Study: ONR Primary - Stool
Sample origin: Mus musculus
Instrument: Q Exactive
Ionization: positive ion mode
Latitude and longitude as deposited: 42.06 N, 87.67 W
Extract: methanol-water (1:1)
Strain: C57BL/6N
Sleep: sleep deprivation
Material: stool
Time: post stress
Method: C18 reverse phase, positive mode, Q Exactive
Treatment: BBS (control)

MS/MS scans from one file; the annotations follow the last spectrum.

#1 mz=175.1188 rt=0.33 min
strong (>30%): 60.056 70.065 [C4H8N+] 116.070 [C5H10NO2+ (CH5N3 lost)] 175.119 [C6H15N4O2+ (precursor)]
medium (5-30%): 56.965 72.081 [C4H10N+] 76.076 [C3H10NO+ (C3H5N3O lost)] 84.081 [C5H10N+ (CH5N3O2 lost)] 84.960 86.060 [C4H8NO+ (C2H7N3O lost)] 87.044 [C4H7O2+ (C2H8N4 lost)] 98.060 [C5H8NO+ (CH7N3O lost)] 98.975 100.991 101.059 112.075 112.087 [C5H10N3+ (CH5NO2 lost)] 114.055 [C5H8NO2+ (CH7N3 lost)] 128.070 128.107 130.097 [C5H12N3O+ (CH3NO lost)] 132.958 133.034 140.071 140.107 158.081 158.092 [C6H12N3O2+ (NH3 lost)] 158.117
#2 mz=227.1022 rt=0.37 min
strong (>30%): 70.065 [C4H8N+] 84.044 [C4H6NO+] 84.081 [C5H10N+] 108.044 [C6H6NO+] 116.070 [C5H10NO2+] 126.055 [C6H8NO2+] 182.117 227.103 [C10H15N2O4+ (precursor)]
medium (5-30%): 55.055 [C4H7+] 83.049 [C5H7O+] 83.060 [C4H7N2+] 86.096 [C5H12N+] 87.044 [C4H7O2+] 96.044 [C5H6NO+] 101.060 [C5H9O2+] 110.071 114.055 [C5H8NO2+] 124.039 [C6H6NO2+] 140.034 [C6H6NO3+ (C4H9NO lost)] 154.050 [C7H8NO3+ (C3H7NO lost)] 164.107 181.097 [C9H13N2O2+ (CH2O2 lost)] 208.097 209.091 [C10H13N2O3+ (H2O lost)] 209.128 210.075 [C10H12NO4+ (NH3 lost)]
weak (<5%): 182.044 [C8H8NO4+ (C2H7N lost)] 182.080 [C9H12NO3+ (CH3NO lost)]
#3 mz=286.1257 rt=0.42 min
strong (>30%): 70.065 [C4H8N+] 84.081 [C5H10N+] 116.070 [C5H10NO2+] 129.102 173.092 196.094 [C8H15NNaO3+ (C3H6O3 lost)] 286.127 [C11H21NNaO6+ (precursor)]
medium (5-30%): 110.071 113.021 [C3H6NaO3+] 154.085 171.050 172.057 [C5H11NNaO4+] 172.952 225.228 268.114
weak (<5%): 61.006
#4 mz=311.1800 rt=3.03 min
strong (>30%): 111.080 [C7H11O+] 311.181 [C12H27N2O7+ (precursor)]
medium (5-30%): 55.018 [C3H3O+] 121.101 [C9H13+] 156.076 293.171 [C12H25N2O6+ (H2O lost)]
weak (<5%): 83.085 [C6H11+]
#5 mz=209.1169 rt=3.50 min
strong (>30%): 81.070 [C6H9+] 111.044 [C6H7O2+ (C6H10O lost)] 149.096 [C10H13O+ (C2H4O2 lost)] 163.111 [C11H15O+ (CH2O2 lost)] 191.106 [C12H15O2+ (H2O lost)] 209.117 [C12H17O3+ (precursor)]
medium (5-30%): 79.054 [C6H7+] 84.960 93.070 [C7H9+] 99.044 107.085 111.080 121.101 125.060 131.085 145.101 [C11H13+ (CH2O2 + H2O lost)] 149.059 181.122 [C11H17O2+ (CO lost)] 193.224
#6 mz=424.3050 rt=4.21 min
strong (>30%): 353.247 [C24H33O2+ (H9NO3 lost)] 371.257 [C24H35O3+ (2 H2O + NH3 lost)]
medium (5-30%): 335.235 [C24H31O+ (H11NO4 lost)] 354.251 372.260 424.306 [C24H42NO5+ (precursor)]
weak (<5%): 81.070 93.070 105.070 107.085 119.085 121.101 123.081 131.085 133.100 145.101 [C11H13+] 157.101 159.116 161.133 173.132 [C13H17+] 185.132 187.148 197.132 211.147 225.164 229.158 283.205 389.270
#7 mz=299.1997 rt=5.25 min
strong (>30%): 145.101 [C11H13+] 299.199 [C20H27O2+ (precursor)]
medium (5-30%): 169.102
weak (<5%): 59.954 105.071
#8 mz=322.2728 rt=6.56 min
strong (>30%): 62.060 [C2H8NO+]
medium (5-30%): 67.054 [C5H7+] 81.070 [C6H9+] 95.085 [C7H11+] 109.101 [C8H13+] 322.275 [C20H36NO2+ (precursor)]
weak (<5%): 63.938 64.933 107.085 121.101 [C9H13+] 211.989 313.672
#9 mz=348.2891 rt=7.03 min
strong (>30%): 62.060 [C2H8NO+] 348.290 [C22H38NO2+ (precursor)]
medium (5-30%): 81.070 [C6H9+] 93.070 [C7H9+] 95.085 [C7H11+] 105.070 [C8H9+] 119.085 [C9H11+] 121.101 [C9H13+] 133.101 [C10H13+] 203.179 [C15H23+] 245.226 [C18H29+] 287.236 [C20H31O+ (C2H7NO lost)]
weak (<5%): 62.973 67.054 [C5H7+] 69.070 91.054 [C7H7+] 107.085 [C8H11+] 109.101 130.086 144.101 145.101 [C11H13+] 147.116 [C11H15+] 167.896 189.164 [C14H21+] 269.225 [C20H29+ (C2H9NO2 lost)]
#10 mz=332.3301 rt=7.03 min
strong (>30%): 91.054 [C7H7+] 332.331 [C23H42N+ (precursor)]
medium (5-30%): 58.065 [C3H8N+] 240.268 [C16H34N+ (C7H8 lost)]
weak (<5%): 60.934 93.069 [C7H9+] 269.919

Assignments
1 (175.1188): Composition C6H15N4O2+; not identified further.
2 (227.1022): Likely formula C10H14N2O4 ([M+H]+, ion C10H15N2O4+). Class: Carboxylic acids and derivatives.
3 (286.1257): Composition C11H21NNaO6+; not identified further. Another ion of the same compound would help confirm this.
4 (311.1800): Best formula C12H26N2O7 as [M+H]+; not identified further.
5 (209.1169): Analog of Terrein (CC=CC1=CC(=O)C(O)C1O); mass difference +54.0470, +C4H6. That gives C12H16O3 ([M+H]+). The formula is firmer than the structure.
6 (424.3050): Composition C24H42NO5+; not identified further.
7 (299.1997): Composition C20H27O2+; not identified further.
Candidates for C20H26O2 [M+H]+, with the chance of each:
- 11% 2-[4-[1-[4-(3-hydroxypropyl)phenyl]ethyl]phenyl]propan-2-ol, CC(c1ccc(CCCO)cc1)c1ccc(C(C)(C)O)cc1
- 89% something else
8 (322.2728): Likely formula C20H35NO2 ([M+H]+, ion C20H36NO2+).
9 (348.2891): [M+H]+ of NAE 20:4, C22H37NO2 (rule-based lipid annotation).
10 (332.3301): Composition C23H42N+; not identified further.
